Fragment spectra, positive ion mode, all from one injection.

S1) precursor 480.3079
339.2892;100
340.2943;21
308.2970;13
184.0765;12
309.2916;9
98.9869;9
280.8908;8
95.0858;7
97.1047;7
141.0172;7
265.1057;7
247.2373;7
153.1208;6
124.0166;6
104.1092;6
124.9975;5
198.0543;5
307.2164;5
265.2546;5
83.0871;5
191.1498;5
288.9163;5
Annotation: Main product ions: 339.2892 C21H39O3+, 308.2970 C20H38NO+. Composition C23H47NO7P+; not identified further. Likely class: Glycerophospholipids. Confidence 0.99. Retention 411 s.

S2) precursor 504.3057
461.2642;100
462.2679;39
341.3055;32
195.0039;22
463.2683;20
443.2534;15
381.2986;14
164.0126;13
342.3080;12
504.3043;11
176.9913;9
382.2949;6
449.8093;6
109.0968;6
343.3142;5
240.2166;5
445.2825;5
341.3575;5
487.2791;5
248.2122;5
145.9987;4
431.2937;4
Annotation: Composition C23H48NNaO7P+; not identified further. Confidence 1.00. Retention 441 s.

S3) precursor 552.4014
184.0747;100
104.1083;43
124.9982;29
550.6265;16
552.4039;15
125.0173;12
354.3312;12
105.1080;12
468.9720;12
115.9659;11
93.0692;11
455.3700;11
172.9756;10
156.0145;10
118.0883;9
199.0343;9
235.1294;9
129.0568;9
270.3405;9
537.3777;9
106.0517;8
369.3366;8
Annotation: [M+H]+ of LPC 20:0, C28H58NO7P (rule-based lipid annotation). Branching and the place of the chain on the backbone are not determined. Retention 490 s.

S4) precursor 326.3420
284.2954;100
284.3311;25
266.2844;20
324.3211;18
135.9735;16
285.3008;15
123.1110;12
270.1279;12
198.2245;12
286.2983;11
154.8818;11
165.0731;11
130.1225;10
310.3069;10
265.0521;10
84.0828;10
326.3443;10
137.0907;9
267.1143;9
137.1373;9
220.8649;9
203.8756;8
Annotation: Composition C21H44NO+; not identified further. Confidence 0.94. Retention 600 s.
Possible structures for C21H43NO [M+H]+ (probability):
0.19 N-propyloctadecanamide, CCCCCCCCCCCCCCCCCC(=O)NCCC
0.81 something else

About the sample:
Source given for the study: Homo sapiens
Instrument: maXis
Study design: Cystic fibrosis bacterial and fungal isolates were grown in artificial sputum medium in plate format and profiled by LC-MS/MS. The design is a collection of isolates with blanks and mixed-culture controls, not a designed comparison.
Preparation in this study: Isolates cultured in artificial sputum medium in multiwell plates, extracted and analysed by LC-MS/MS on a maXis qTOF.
Medium: artificial sputum medium
Material: culture
Project: CF Strains ASM Media
